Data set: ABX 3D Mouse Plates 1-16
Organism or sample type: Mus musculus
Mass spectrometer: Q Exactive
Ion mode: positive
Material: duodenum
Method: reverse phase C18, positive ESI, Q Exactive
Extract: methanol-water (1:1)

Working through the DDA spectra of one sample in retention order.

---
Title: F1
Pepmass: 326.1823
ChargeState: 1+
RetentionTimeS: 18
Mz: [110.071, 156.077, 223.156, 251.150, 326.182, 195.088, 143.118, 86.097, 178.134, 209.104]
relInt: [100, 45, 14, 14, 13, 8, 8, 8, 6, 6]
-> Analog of Histidinyl-Leucine (CC(C)CC(NC(=O)C(N)Cc1c[nH]cn1)C(=O)O); mass difference +57.0215, +C2H3NO. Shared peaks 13, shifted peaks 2. That gives C14H23N5O4 ([M+H]+). Reads as a glycine residue added. Treat the relationship as a lead only.
Peak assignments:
  86.097: C5H12N+
  110.071: C5H8N3+
  143.118: C7H15N2O+
  156.077: C6H10N3O2+
  178.134: C10H16N3+
  195.088: C8H11N4O2+
  223.156: C11H19N4O+
  251.150: C12H19N4O2+
  326.182: C14H24N5O4+ (precursor)

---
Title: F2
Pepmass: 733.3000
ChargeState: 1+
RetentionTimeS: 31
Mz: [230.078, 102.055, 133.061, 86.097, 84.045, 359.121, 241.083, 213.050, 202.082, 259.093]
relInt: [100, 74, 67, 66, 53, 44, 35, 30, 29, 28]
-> Likely formula C28H44N8O15 ([M+H]+, ion C28H45N8O15+). Likely class: Polypeptides. Confidence 0.94.
Peak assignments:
  84.045: C4H6NO+
  86.097: C5H12N+
  102.055: C4H8NO2+
  133.061: C4H9N2O3+
  202.082: C7H12N3O4+
  213.050: C8H9N2O5+
  230.078: C8H12N3O5+
  259.093: C10H15N2O6+

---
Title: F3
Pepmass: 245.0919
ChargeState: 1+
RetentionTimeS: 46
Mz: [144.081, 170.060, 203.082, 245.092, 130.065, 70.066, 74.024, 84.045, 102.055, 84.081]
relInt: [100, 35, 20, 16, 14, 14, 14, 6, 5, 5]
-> Composition C13H13N2O3+; not identified further. Another ion of the same compound would help confirm this. Confidence 0.96.
Peak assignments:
  70.066: C4H8N+
  74.024: C2H4NO2+
  84.045: C4H6NO+
  102.055: C4H8NO2+
  130.065: C9H8N+
  144.081: C10H10N+
  170.060: C11H8NO+
  203.082: C11H11N2O2+
  245.092: C13H13N2O3+ (precursor)

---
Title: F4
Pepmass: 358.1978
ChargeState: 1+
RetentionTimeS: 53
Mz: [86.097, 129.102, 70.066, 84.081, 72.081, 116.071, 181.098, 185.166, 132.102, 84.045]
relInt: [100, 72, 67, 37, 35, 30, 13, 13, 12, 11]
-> Likely formula C16H27N3O6 ([M+H]+, ion C16H28N3O6+). Likely class: Carboxylic acids and derivatives. Confidence 0.95.
Chance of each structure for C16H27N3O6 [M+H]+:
  Pro-Glu-Ile, CCC(C)C(NC(=O)C(CCC(=O)O)NC(=O)C1CCCN1)C(=O)O 0.12
  Glu-Ile-Pro, CCC(C)C(NC(=O)C(N)CCC(=O)O)C(=O)N1CCCC1C(=O)O 0.03
  none of these 0.85
Peak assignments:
  70.066: C4H8N+
  72.081: C4H10N+
  84.045: C4H6NO+
  84.081: C5H10N+
  86.097: C5H12N+
  116.071: C5H10NO2+
  132.102: C6H14NO2+
  181.098: C9H13N2O2+
  185.166: C10H21N2O+

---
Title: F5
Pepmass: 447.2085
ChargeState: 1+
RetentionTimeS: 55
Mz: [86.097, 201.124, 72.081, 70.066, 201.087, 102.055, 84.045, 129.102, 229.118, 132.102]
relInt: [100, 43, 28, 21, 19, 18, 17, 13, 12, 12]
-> Likely formula C18H30N4O9 ([M+H]+, ion C18H31N4O9+). Likely class: Polypeptides. Confidence 0.92.
Peak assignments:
  70.066: C4H8N+
  72.081: C4H10N+
  84.045: C4H6NO+
  86.097: C5H12N+
  102.055: C4H8NO2+
  132.102: C6H14NO2+
  201.087: C8H13N2O4+
  201.124: C9H17N2O3+
  229.118: C10H17N2O4+

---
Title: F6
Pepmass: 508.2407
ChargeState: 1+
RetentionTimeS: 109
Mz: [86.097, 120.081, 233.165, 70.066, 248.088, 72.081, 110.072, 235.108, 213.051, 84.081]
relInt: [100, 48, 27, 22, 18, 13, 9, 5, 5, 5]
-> Composition C23H34N5O8+; not identified further. Likely class: Polypeptides. Confidence 1.00.
Peak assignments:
  70.066: C4H8N+
  72.081: C4H10N+
  84.081: C5H10N+
  86.097: C5H12N+
  110.072: C5H8N3+
  120.081: C8H10N+
  213.051: C8H9N2O5+
  233.165: C14H21N2O+
  235.108: C12H15N2O3+
  248.088: C8H14N3O6+

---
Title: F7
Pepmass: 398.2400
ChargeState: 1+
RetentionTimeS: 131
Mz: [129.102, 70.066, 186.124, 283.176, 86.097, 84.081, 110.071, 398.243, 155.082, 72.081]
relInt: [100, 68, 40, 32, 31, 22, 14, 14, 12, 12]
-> Likely formula C18H31N5O5 ([M+H]+, ion C18H32N5O5+). Likely class: Polypeptides. Confidence 1.00.
Chance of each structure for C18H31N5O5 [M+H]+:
  NCCCCC(NC(=O)CNC(=O)C1CCCN1)C(=O)N1CCCC1C(=O)O (in silico) 0.22
  none of these 0.78
Peak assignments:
  70.066: C4H8N+
  72.081: C4H10N+
  84.081: C5H10N+
  86.097: C5H12N+
  110.071: C5H8N3+
  155.082: C7H11N2O2+
  186.124: C8H16N3O2+
  283.176: C13H23N4O3+
  398.243: C18H32N5O5+ (precursor)

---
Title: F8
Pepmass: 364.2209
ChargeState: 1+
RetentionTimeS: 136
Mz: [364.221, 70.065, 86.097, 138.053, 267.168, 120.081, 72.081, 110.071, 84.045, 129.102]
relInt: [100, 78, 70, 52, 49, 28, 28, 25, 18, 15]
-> Likely formula C17H31N3O4 ([M+Na]+, ion C17H31N3NaO4+). Confidence 0.93.
Chance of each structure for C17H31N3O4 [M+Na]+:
  Ile-Leu-Pro, CCC(C)C(N)C(=O)NC(CC(C)C)C(=O)N1CCCC1C(=O)O 0.06
  Ile-Ile-Pro, CCC(C)C(N)C(=O)NC(C(=O)N1CCCC1C(=O)O)C(C)CC 0.05
  none of these 0.89
Peak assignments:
  70.065: C4H8N+
  72.081: C4H10N+
  84.045: C4H6NO+
  86.097: C5H12N+
  110.071: C5H8N3+
  120.081: C8H10N+
  138.053: C5H9NNaO2+
  267.168: C12H24N2NaO3+
  364.221: C17H31N3NaO4+ (precursor)

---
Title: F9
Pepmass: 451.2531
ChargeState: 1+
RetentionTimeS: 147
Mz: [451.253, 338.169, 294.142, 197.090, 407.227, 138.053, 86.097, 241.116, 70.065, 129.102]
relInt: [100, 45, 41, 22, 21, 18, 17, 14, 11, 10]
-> Likely formula C20H36N4O6 ([M+Na]+, ion C20H36N4NaO6+). Confidence 0.97.
Chance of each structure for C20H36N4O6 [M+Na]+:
  CCC(C)C(NC(=O)C1CCCN1C(=O)C(NC(=O)C(N)C(C)O)C(C)C)C(=O)O (in silico) 0.06
  CC(C)CC(NC(=O)C1CCCN1C(=O)C(NC(=O)C(N)C(C)O)C(C)C)C(=O)O (in silico) 0.06
  none of these 0.88
Peak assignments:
  70.065: C4H8N+
  86.097: C5H12N+
  138.053: C5H9NNaO2+
  197.090: C7H14N2NaO3+
  241.116: C9H18N2NaO4+
  294.142: C12H21N3NaO4+
  338.169: C14H25N3NaO5+
  407.227: C18H32N4NaO5+
  451.253: C20H36N4NaO6+ (precursor)

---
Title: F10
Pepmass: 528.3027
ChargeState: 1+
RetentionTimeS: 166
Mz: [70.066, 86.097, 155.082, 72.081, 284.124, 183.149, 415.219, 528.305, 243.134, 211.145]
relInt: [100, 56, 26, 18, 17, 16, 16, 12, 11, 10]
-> Likely formula C24H41N5O8 ([M+H]+, ion C24H42N5O8+). Confidence 0.98.
Peak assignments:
  70.066: C4H8N+
  72.081: C4H10N+
  86.097: C5H12N+
  155.082: C7H11N2O2+
  183.149: C10H19N2O+
  211.145: C11H19N2O2+
  243.134: C11H19N2O4+
  284.124: C12H18N3O5+
  415.219: C18H31N4O7+
  528.305: C24H42N5O8+ (precursor)

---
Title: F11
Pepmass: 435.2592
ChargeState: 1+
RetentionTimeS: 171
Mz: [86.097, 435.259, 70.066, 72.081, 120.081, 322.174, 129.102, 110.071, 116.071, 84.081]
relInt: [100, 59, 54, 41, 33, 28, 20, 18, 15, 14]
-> Likely formula C22H34N4O5 ([M+H]+, ion C22H35N4O5+). Likely class: Polypeptides. Confidence 0.96.
Peak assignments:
  70.066: C4H8N+
  72.081: C4H10N+
  84.081: C5H10N+
  86.097: C5H12N+
  110.071: C5H8N3+
  116.071: C5H10NO2+
  120.081: C8H10N+
  435.259: C22H35N4O5+ (precursor)

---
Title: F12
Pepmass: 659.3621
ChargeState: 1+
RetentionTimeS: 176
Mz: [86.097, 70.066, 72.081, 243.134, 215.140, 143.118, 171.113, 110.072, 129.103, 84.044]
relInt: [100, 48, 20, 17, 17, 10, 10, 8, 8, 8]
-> Likely formula C29H50N6O11 ([M+H]+, ion C29H51N6O11+). Confidence 0.97.
Peak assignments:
  70.066: C4H8N+
  72.081: C4H10N+
  84.044: C4H6NO+
  86.097: C5H12N+
  110.072: C5H8N3+
  143.118: C7H15N2O+
  171.113: C8H15N2O2+
  215.140: C10H19N2O3+
  243.134: C11H19N2O4+

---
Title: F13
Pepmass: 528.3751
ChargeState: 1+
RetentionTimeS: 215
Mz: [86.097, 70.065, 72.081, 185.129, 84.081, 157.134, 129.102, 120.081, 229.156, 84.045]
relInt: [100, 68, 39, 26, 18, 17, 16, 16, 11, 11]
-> Composition C26H50N5O6+; not identified further. Confidence 0.99.
Peak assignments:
  70.065: C4H8N+
  72.081: C4H10N+
  84.045: C4H6NO+
  84.081: C5H10N+
  86.097: C5H12N+
  120.081: C8H10N+
  157.134: C8H17N2O+
  185.129: C9H17N2O2+
  229.156: C11H21N2O3+

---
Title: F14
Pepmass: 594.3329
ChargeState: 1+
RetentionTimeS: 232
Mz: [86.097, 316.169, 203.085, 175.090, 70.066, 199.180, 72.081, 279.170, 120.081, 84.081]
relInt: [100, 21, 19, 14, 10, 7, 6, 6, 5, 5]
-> Composition C29H48N5O6S+; not identified further. Confidence 0.99.
Peak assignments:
  70.066: C4H8N+
  72.081: C4H10N+
  84.081: C5H10N+
  86.097: C5H12N+
  120.081: C8H10N+
  175.090: C7H15N2OS+
  199.180: C11H23N2O+
  279.170: C15H23N2O3+

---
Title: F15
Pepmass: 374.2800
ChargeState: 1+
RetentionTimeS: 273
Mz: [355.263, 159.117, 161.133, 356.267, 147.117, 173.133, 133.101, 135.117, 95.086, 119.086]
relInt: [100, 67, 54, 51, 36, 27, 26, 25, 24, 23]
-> C22H36N3O2+ fits the precursor and fragments; [M+H]+ of C22H35N3O2. Structure not assigned.
Peak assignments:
  95.086: C7H11+
  119.086: C9H11+
  133.101: C10H13+
  135.117: C10H15+
  147.117: C11H15+
  159.117: C12H15+
  161.133: C12H17+
  173.133: C13H17+
  355.263: C22H33N3O+•
